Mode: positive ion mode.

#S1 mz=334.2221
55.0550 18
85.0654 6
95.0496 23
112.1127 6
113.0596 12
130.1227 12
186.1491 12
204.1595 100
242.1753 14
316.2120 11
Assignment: Likely formula C16H31NO6 ([M+H]+, ion C16H32NO6+). Elutes at 5.8 min.
Assigned peaks: 55.0550 = C4H7+; 85.0654 = C5H9O+; 95.0496 = C6H7O+; 112.1127 = C7H14N+; 113.0596 = C6H9O2+; 130.1227 = C7H16NO+; 186.1491 = C10H20NO2+; 204.1595 = C10H22NO3+; 242.1753 = C13H24NO3+; 316.2120 = C16H30NO5+

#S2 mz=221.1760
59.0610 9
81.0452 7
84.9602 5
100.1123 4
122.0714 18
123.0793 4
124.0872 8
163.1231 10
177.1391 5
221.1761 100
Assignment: Formula C12H20N4 ([M+H]+), rings plus double bonds: 5. No structure assigned. Elutes at 5.8 min.
Assigned peaks: 59.0610 = C2H7N2+; 81.0452 = C4H5N2+; 100.1123 = C6H14N+; 122.0714 = C6H8N3+; 123.0793 = C6H9N3+•; 124.0872 = C6H10N3+; 163.1231 = C10H15N2+; 177.1391 = C11H17N2+; 221.1761 = C12H21N4+ (precursor)

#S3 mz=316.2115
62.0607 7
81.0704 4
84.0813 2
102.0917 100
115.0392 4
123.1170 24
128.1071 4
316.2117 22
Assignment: Likely formula C16H29NO5 ([M+H]+, ion C16H30NO5+). Elutes at 5.8 min.
Structure candidates for C16H29NO5 [M+H]+, most likely first: COC(=O)CCC(=O)OCCN1C(C)(C)CC(O)CC1(C)C (0.06); CC1(C)CC(OC(=O)CCCC(=O)O)CC(C)(C)N1CCO (in silico) (0.03); COC(=O)CCC(=O)OC1CC(C)(C)N(CCO)C(C)(C)C1 (in silico) (0.03); not listed (0.88)
Assigned peaks: 62.0607 = C2H8NO+; 81.0704 = C6H9+; 102.0917 = C5H12NO+; 123.1170 = C9H15+; 128.1071 = C7H14NO+; 316.2117 = C16H30NO5+ (precursor)

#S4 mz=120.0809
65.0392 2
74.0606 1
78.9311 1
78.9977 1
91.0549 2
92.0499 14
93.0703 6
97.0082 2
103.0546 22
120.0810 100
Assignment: Composition C8H10N+; not identified further. Elutes at 5.8 min.
Assigned peaks: 65.0392 = C5H5+; 91.0549 = C7H7+; 92.0499 = C6H6N+; 93.0703 = C7H9+; 103.0546 = C8H7+; 120.0810 = C8H10N+ (precursor)

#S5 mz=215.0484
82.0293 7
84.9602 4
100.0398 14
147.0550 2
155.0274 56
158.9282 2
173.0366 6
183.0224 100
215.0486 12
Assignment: Likely formula C8H10N2O3S ([M+H]+, ion C8H11N2O3S+). Elutes at 5.8 min.
Structure candidates for C8H10N2O3S [M+H]+, most likely first: methyl 2-(2-methylsulfanyl-6-oxo-1H-pyrimidin-5-yl)acetate, COC(=O)Cc1cnc(SC)[nH]c1=O (0.10); methyl 2-(4-methoxypyrimidin-2-yl)sulfanylacetate, COC(=O)CSc1nccc(OC)n1 (0.03); not listed (0.87)
Assigned peaks: 82.0293 = C4H4NO+; 100.0398 = C4H6NO2+; 155.0274 = C6H7N2OS+; 183.0224 = C7H7N2O2S+; 215.0486 = C8H11N2O3S+ (precursor)

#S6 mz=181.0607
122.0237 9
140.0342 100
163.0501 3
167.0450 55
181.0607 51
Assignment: Composition C8H9N2O3+; not identified further. Elutes at 5.8 min.
Assigned peaks: 122.0237 = C6H4NO2+; 140.0342 = C6H6NO3+; 167.0450 = C7H7N2O3+; 181.0607 = C8H9N2O3+ (precursor)

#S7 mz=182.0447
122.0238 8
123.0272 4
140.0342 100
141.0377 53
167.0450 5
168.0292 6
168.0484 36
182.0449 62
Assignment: Likely formula C8H7NO4 ([M+H]+, ion C8H8NO4+). Elutes at 5.8 min.
Structure candidates for C8H7NO4 [M+H]+, most likely first: 6-acetyloxypyridine-3-carboxylic acid, CC(=O)Oc1ccc(C(=O)O)cn1 (0.09); COC(=O)c1cccc(C(=O)O)n1 (0.06); [(3,6-dioxocyclohexa-1,4-dien-1-yl)amino] acetate, CC(=O)ONC1=CC(=O)C=CC1=O (0.03); not listed (0.82)
Assigned peaks: 122.0238 = C6H4NO2+; 140.0342 = C6H6NO3+; 168.0292 = C7H6NO4+; 182.0449 = C8H8NO4+ (precursor)

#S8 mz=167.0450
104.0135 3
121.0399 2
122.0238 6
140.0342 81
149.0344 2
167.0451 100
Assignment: Composition C7H7N2O3+; not identified further. Elutes at 5.9 min.
Assigned peaks: 122.0238 = C6H4NO2+; 140.0342 = C6H6NO3+; 167.0451 = C7H7N2O3+ (precursor)

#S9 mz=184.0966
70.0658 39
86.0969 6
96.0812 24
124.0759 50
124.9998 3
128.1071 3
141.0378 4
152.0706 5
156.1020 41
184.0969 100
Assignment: Composition C9H14NO3+; not identified further. Elutes at 5.9 min.
Structure candidates for C9H15NO4 [M+H-H2O]+, most likely first: 1-(2-methoxypropanoyl)pyrrolidine-2-carboxylic acid, COC(C)C(=O)N1CCCC1C(=O)O (0.22); not listed (0.78)
Assigned peaks: 70.0658 = C4H8N+; 86.0969 = C5H12N+; 96.0812 = C6H10N+; 124.0759 = C7H10NO+; 128.1071 = C7H14NO+; 152.0706 = C8H10NO2+; 156.1020 = C8H14NO2+; 184.0969 = C9H14NO3+ (precursor)

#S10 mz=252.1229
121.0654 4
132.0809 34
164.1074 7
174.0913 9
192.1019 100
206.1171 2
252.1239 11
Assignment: Likely formula C13H17NO4 ([M+H]+, ion C13H18NO4+). Likely class: Carboxylic acids and derivatives. Elutes at 6.0 min.
Assigned peaks: 132.0809 = C9H10N+; 164.1074 = C10H14NO+; 174.0913 = C11H12NO+; 192.1019 = C11H14NO2+; 252.1239 = C13H18NO4+ (precursor)

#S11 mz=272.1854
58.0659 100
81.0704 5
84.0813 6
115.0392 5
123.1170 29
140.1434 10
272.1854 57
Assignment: Composition C14H26NO4+; not identified further. Elutes at 6.0 min.
Assigned peaks: 58.0659 = C3H8N+; 81.0704 = C6H9+; 84.0813 = C5H10N+; 115.0392 = C5H7O3+; 123.1170 = C9H15+; 140.1434 = C9H18N+; 272.1854 = C14H26NO4+ (precursor)

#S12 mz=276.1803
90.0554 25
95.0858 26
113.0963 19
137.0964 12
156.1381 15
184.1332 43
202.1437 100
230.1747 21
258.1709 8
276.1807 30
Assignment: Likely formula C13H25NO5 ([M+H]+, ion C13H26NO5+). Elutes at 6.1 min.
Assigned peaks: 90.0554 = C3H8NO2+; 95.0858 = C7H11+; 113.0963 = C7H13O+; 137.0964 = C9H13O+; 156.1381 = C9H18NO+; 184.1332 = C10H18NO2+; 202.1437 = C10H20NO3+; 258.1709 = C13H24NO4+; 276.1807 = C13H26NO5+ (precursor)

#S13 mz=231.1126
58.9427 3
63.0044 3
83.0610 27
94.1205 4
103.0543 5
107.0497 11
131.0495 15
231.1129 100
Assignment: Likely formula C13H14N2O2 ([M+H]+, ion C13H15N2O2+). Elutes at 6.1 min.
Structure candidates for C13H14N2O2 [M+H]+, most likely first: 2-(4-methylimidazol-1-yl)-3-phenylpropanoic acid, Cc1cn(C(Cc2ccccc2)C(=O)O)cn1 (0.41); 2-(5-methylimidazol-1-yl)-3-phenylpropanoic acid, Cc1cncn1C(Cc1ccccc1)C(=O)O (0.11); 2-(2-methylimidazol-1-yl)-3-phenylpropanoic acid, Cc1nccn1C(Cc1ccccc1)C(=O)O (0.07); not listed (0.41)
Assigned peaks: 83.0610 = C4H7N2+; 103.0543 = C8H7+; 107.0497 = C7H7O+; 131.0495 = C9H7O+; 231.1129 = C13H15N2O2+ (precursor)

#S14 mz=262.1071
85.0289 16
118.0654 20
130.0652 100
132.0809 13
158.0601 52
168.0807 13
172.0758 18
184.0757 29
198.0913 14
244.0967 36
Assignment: Composition C14H16NO4+; not identified further. Elutes at 6.1 min.
Assigned peaks: 85.0289 = C4H5O2+; 118.0654 = C8H8N+; 130.0652 = C9H8N+; 132.0809 = C9H10N+; 158.0601 = C10H8NO+; 168.0807 = C12H10N+; 172.0758 = C11H10NO+; 184.0757 = C12H10NO+; 198.0913 = C13H12NO+; 244.0967 = C14H14NO3+

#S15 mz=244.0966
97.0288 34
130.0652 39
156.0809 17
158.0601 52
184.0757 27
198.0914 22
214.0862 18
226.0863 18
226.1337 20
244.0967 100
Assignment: The ion is best explained as C14H14NO3+. Co-elutes with S14, which gives this ion as a fragment: possibly formed in the source. Elutes at 6.1 min.
Assigned peaks: 97.0288 = C5H5O2+; 130.0652 = C9H8N+; 156.0809 = C11H10N+; 158.0601 = C10H8NO+; 184.0757 = C12H10NO+; 198.0914 = C13H12NO+; 214.0862 = C13H12NO2+; 226.0863 = C14H12NO2+; 244.0967 = C14H14NO3+ (precursor)

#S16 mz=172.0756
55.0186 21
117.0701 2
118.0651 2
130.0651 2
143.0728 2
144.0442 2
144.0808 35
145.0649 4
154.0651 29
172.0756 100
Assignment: Composition C11H10NO+; not identified further. Elutes at 6.1 min.
Assigned peaks: 55.0186 = C3H3O+; 117.0701 = C9H9+; 118.0651 = C8H8N+; 130.0651 = C9H8N+; 144.0442 = C9H6NO+; 144.0808 = C10H10N+; 145.0649 = C10H9O+; 154.0651 = C11H8N+; 172.0756 = C11H10NO+ (precursor)

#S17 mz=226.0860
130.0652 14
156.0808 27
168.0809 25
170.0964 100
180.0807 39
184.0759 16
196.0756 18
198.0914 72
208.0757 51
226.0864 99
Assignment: Composition C14H12NO2+; not identified further. Likely class: Indoles and derivatives. Possibly an in-source product of S15. Elutes at 6.1 min.
Assigned peaks: 130.0652 = C9H8N+; 156.0808 = C11H10N+; 168.0809 = C12H10N+; 170.0964 = C12H12N+; 180.0807 = C13H10N+; 184.0759 = C12H10NO+; 196.0756 = C13H10NO+; 198.0914 = C13H12NO+; 208.0757 = C14H10NO+; 226.0864 = C14H12NO2+ (precursor)

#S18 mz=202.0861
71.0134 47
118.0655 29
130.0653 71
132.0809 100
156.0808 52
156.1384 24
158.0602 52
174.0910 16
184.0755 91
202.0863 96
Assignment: Best formula C12H11NO2 as [M+H]+; not identified further. Elutes at 6.1 min.
Assigned peaks: 71.0134 = C3H3O2+; 118.0655 = C8H8N+; 130.0653 = C9H8N+; 132.0809 = C9H10N+; 156.0808 = C11H10N+; 158.0602 = C10H8NO+; 174.0910 = C11H12NO+; 184.0755 = C12H10NO+; 202.0863 = C12H12NO2+ (precursor)

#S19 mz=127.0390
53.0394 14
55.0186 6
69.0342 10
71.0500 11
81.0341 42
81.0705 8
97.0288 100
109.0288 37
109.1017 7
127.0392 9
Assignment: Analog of Vanillin (COc1cc(C=O)ccc1O); mass difference -26.0157, -C2H2. That gives C6H6O3 ([M+H]+). Treat the relationship as a lead only. Elutes at 6.1 min.
Assigned peaks: 53.0394 = C4H5+; 55.0186 = C3H3O+; 69.0342 = C4H5O+; 71.0500 = C4H7O+; 81.0341 = C5H5O+; 97.0288 = C5H5O2+; 109.0288 = C6H5O2+; 127.0392 = C6H7O3+ (precursor)

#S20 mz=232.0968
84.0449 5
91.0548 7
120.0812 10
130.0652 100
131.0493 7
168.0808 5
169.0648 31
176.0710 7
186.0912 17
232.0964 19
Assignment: Composition C13H14NO3+; not identified further. Elutes at 6.1 min.
Structure candidates for C13H13NO3 [M+H]+, most likely first: 2-(but-3-ynoylamino)-3-phenylpropanoic acid, C#CCC(=O)NC(Cc1ccccc1)C(=O)O (0.11); not listed (0.89)
Assigned peaks: 84.0449 = C4H6NO+; 91.0548 = C7H7+; 120.0812 = C8H10N+; 130.0652 = C9H8N+; 131.0493 = C9H7O+; 168.0808 = C12H10N+; 169.0648 = C12H9O+; 176.0710 = C10H10NO2+; 186.0912 = C12H12NO+; 232.0964 = C13H14NO3+ (precursor)

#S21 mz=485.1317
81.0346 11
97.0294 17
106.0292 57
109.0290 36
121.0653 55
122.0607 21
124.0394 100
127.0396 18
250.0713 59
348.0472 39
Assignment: Likely formula C20H25N2O10P ([M+H]+, ion C20H26N2O10P+). Elutes at 6.2 min.
Structure candidates for C20H25N2O10P [M+H]+, most likely first: NCCc1ccc(OC2OC(CO)C(O)C(OP(=O)(O)O)C2OC(=O)c2cccnc2)cc1 (0.23); NCCc1ccc(OC2OC(COC(=O)c3cccnc3)C(O)C(OP(=O)(O)O)C2O)cc1 (in silico) (0.09); not listed (0.68)
Assigned peaks: 81.0346 = C5H5O+; 97.0294 = C5H5O2+; 106.0292 = C6H4NO+; 109.0290 = C6H5O2+; 121.0653 = C8H9O+; 122.0607 = C7H8NO+; 124.0394 = C6H6NO2+; 127.0396 = C6H7O3+; 250.0713 = C12H12NO5+

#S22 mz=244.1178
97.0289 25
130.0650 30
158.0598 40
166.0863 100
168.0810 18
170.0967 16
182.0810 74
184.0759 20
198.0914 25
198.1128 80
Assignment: Composition C11H18NO5+; not identified further. Elutes at 6.2 min.
Assigned peaks: 97.0289 = C5H5O2+; 130.0650 = C9H8N+; 158.0598 = C10H8NO+; 166.0863 = C9H12NO2+; 182.0810 = C9H12NO3+; 198.1128 = C10H16NO3+

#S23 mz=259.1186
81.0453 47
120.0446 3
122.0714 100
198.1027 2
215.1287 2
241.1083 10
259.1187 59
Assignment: Likely formula C13H14N4O2 ([M+H]+, ion C13H15N4O2+). Elutes at 6.2 min.
Structure candidates for C13H14N4O2 [M+H]+, most likely first: Cc1ncc(CNc2ccc(C(=O)O)cc2)c(N)n1 (in silico) (0.15); not listed (0.85)
Assigned peaks: 81.0453 = C4H5N2+; 122.0714 = C6H8N3+; 241.1083 = C13H13N4O+; 259.1187 = C13H15N4O2+ (precursor)

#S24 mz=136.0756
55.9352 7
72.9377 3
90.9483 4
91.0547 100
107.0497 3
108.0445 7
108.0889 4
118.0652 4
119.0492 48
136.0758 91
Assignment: Composition C8H10NO+; not identified further. Elutes at 6.3 min.
Assigned peaks: 91.0547 = C7H7+; 108.0445 = C6H6NO+; 119.0492 = C8H7O+; 136.0758 = C8H10NO+ (precursor)

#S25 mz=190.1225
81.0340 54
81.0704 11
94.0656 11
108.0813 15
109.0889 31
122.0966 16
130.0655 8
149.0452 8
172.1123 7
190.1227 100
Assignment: Composition C12H16NO+; not identified further. Elutes at 6.3 min.
Assigned peaks: 81.0340 = C5H5O+; 81.0704 = C6H9+; 94.0656 = C6H8N+; 108.0813 = C7H10N+; 122.0966 = C8H12N+; 130.0655 = C9H8N+; 172.1123 = C12H14N+; 190.1227 = C12H16NO+ (precursor)

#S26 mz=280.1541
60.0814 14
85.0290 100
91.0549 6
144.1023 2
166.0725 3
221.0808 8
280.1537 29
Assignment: Level 2: Phenylacetyl-carnitine | C15H22NO4 | [M]+ | C[N+](C)(C)CC(CC(=O)O)OC(=O)Cc1ccccc1. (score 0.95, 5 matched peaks). Elutes at 6.3 min.
Assigned peaks: 60.0814 = C3H10N+ protonated trimethylamine; 85.0290 = C4H5O2+ acylcarnitine marker; 91.0549 = C7H7+ benzyl/tropylium; 144.1023 = C7H14NO2+; 221.0808 = C12H13O4+ (piece *CC(CC(=O)O)OC(=O)Cc1ccccc1); 280.1537 = C15H22NO4+ (precursor)

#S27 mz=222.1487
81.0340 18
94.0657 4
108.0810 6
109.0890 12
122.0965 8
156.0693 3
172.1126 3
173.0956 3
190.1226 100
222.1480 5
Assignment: Composition C13H20NO2+; not identified further. Elutes at 6.3 min.
Assigned peaks: 81.0340 = C5H5O+; 108.0810 = C7H10N+; 122.0965 = C8H12N+; 190.1226 = C12H16NO+; 222.1480 = C13H20NO2+ (precursor)

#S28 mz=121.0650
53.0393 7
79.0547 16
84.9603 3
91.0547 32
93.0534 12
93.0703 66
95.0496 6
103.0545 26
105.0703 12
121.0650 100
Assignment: Composition C8H9O+; not identified further. May be an in-source fragment. Elutes at 6.4 min.
Assigned peaks: 53.0393 = C4H5+; 79.0547 = C6H7+; 91.0547 = C7H7+; 93.0703 = C7H9+; 95.0496 = C6H7O+; 103.0545 = C8H7+; 121.0650 = C8H9O+ (precursor)

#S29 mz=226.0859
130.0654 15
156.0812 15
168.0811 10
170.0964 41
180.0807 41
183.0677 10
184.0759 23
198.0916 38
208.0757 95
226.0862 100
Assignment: Composition C14H12NO2+; not identified further. Elutes at 6.5 min.
Assigned peaks: 130.0654 = C9H8N+; 156.0812 = C11H10N+; 168.0811 = C12H10N+; 170.0964 = C12H12N+; 180.0807 = C13H10N+; 183.0677 = C12H9NO+•; 184.0759 = C12H10NO+; 198.0916 = C13H12NO+; 208.0757 = C14H10NO+; 226.0862 = C14H12NO2+ (precursor)

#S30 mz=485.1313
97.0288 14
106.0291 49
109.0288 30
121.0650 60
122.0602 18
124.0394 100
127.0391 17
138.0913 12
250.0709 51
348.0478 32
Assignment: Likely formula C20H25N2O10P ([M+H]+, ion C20H26N2O10P+). Elutes at 6.5 min.
Structure candidates for C20H25N2O10P [M+H]+, most likely first: NCCc1ccc(OC2OC(CO)C(O)C(OP(=O)(O)O)C2OC(=O)c2cccnc2)cc1 (0.23); NCCc1ccc(OC2OC(COC(=O)c3cccnc3)C(O)C(OP(=O)(O)O)C2O)cc1 (in silico) (0.09); not listed (0.68)
Assigned peaks: 97.0288 = C5H5O2+; 106.0291 = C6H4NO+; 109.0288 = C6H5O2+; 121.0650 = C8H9O+; 122.0602 = C7H8NO+; 124.0394 = C6H6NO2+; 127.0391 = C6H7O3+; 138.0913 = C8H12NO+

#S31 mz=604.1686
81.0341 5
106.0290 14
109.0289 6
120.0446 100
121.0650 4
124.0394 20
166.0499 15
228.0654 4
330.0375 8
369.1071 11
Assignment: Likely formula C27H30N3O11P ([M+H]+, ion C27H31N3O11P+). Elutes at 6.6 min.
Structure candidates for C27H30N3O11P [M+H]+, most likely first: NCCc1ccc(OC2OC(COC(=O)c3ccccc3N)C(O)C(OP(=O)(O)O)C2OC(=O)c2cccnc2)cc1 (0.09); NCCc1ccc(OC2OC(COC(=O)c3cccnc3)C(O)C(OP(=O)(O)O)C2OC(=O)c2ccccc2N)cc1 (in silico) (0.05); not listed (0.86)
Assigned peaks: 81.0341 = C5H5O+; 106.0290 = C6H4NO+; 109.0289 = C6H5O2+; 120.0446 = C7H6NO+; 124.0394 = C6H6NO2+; 166.0499 = C8H8NO3+; 369.1071 = C12H22N2O9P+

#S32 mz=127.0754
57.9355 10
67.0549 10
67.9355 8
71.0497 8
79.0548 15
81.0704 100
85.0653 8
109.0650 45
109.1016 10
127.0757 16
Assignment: Likely formula C7H10O2 ([M+H]+, ion C7H11O2+). Elutes at 6.6 min.
Assigned peaks: 67.0549 = C5H7+; 71.0497 = C4H7O+; 79.0548 = C6H7+; 81.0704 = C6H9+; 85.0653 = C5H9O+; 109.0650 = C7H9O+; 127.0757 = C7H11O2+ (precursor)

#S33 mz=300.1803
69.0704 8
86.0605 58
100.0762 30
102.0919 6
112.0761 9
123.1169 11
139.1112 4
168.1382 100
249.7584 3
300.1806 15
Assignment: Composition C15H26NO5+; not identified further. Elutes at 6.7 min.
Assigned peaks: 69.0704 = C5H9+; 86.0605 = C4H8NO+; 100.0762 = C5H10NO+; 102.0919 = C5H12NO+; 112.0761 = C6H10NO+; 123.1169 = C9H15+; 168.1382 = C10H18NO+; 300.1806 = C15H26NO5+ (precursor)

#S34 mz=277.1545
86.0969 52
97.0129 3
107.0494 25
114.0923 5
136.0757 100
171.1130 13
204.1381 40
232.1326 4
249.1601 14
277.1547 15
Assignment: [M+H]+, C15H20N2O3, CC(C)CC1NC(=O)C(Cc2ccc(O)cc2)NC1=O, Cyclo(Tyr-Leu) [level 2] Regioisomers cannot be ruled out by MS2. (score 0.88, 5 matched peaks). Elutes at 6.7 min.
Assigned peaks: 86.0969 = C5H12N+; 107.0494 = C7H7O+; 136.0757 = C8H10NO+; 171.1130 = C8H15N2O2+; 204.1381 = C13H18NO+; 277.1547 = C15H21N2O3+ (precursor)

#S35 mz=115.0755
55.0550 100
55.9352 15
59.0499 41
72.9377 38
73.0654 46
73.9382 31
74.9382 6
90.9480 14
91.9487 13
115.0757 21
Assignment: Composition C6H11O2+; not identified further. Elutes at 6.7 min.
Assigned peaks: 55.0550 = C4H7+; 59.0499 = C3H7O+; 73.0654 = C4H9O+; 115.0757 = C6H11O2+ (precursor)

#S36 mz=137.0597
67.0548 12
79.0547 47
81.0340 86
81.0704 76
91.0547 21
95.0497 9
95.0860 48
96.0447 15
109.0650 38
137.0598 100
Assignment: Composition C8H9O2+; not identified further. Elutes at 6.7 min.
Structure candidates, most likely first: alpha-Methyl-2-furanacrolein, CC(C=O)=Cc1ccco1 as [M+H]+ (0.12); Furfuryl propionate, CCC(=O)OCc1ccco1 as [M+H-H2O]+ (0.04); 3-(3-Furanyl)-2-methyl-2-propenal, CC(C=O)=Cc1ccoc1 as [M+H]+ (0.03); not listed (0.81)
Assigned peaks: 67.0548 = C5H7+; 79.0547 = C6H7+; 81.0340 = C5H5O+; 81.0704 = C6H9+; 91.0547 = C7H7+; 95.0497 = C6H7O+; 109.0650 = C7H9O+; 137.0598 = C8H9O2+ (precursor)

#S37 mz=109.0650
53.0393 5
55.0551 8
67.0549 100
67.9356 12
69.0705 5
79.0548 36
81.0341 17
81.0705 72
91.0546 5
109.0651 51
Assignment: Composition C7H9O+; not identified further. Possibly an in-source product of S36. Elutes at 6.7 min.
Assigned peaks: 53.0393 = C4H5+; 55.0551 = C4H7+; 67.0549 = C5H7+; 79.0548 = C6H7+; 81.0341 = C5H5O+; 81.0705 = C6H9+; 91.0546 = C7H7+; 109.0651 = C7H9O+ (precursor)

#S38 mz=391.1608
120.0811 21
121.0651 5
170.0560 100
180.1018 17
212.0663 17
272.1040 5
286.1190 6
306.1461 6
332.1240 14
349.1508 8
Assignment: Likely formula C18H22N4O6 ([M+H]+, ion C18H23N4O6+). Elutes at 6.8 min.
Assigned peaks: 120.0811 = C8H10N+; 121.0651 = C8H9O+; 170.0560 = C6H8N3O3+; 180.1018 = C10H14NO2+; 272.1040 = C14H14N3O3+; 286.1190 = C15H16N3O3+; 306.1461 = C15H20N3O4+; 349.1508 = C16H21N4O5+

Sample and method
Source: Caenorhabditis elegans
Instrument: Q Exactive HF
Method: MS2 acquisition: top5
Material: worm body (endo-metabolome)
Genotype: wild type (N2)
Dataset: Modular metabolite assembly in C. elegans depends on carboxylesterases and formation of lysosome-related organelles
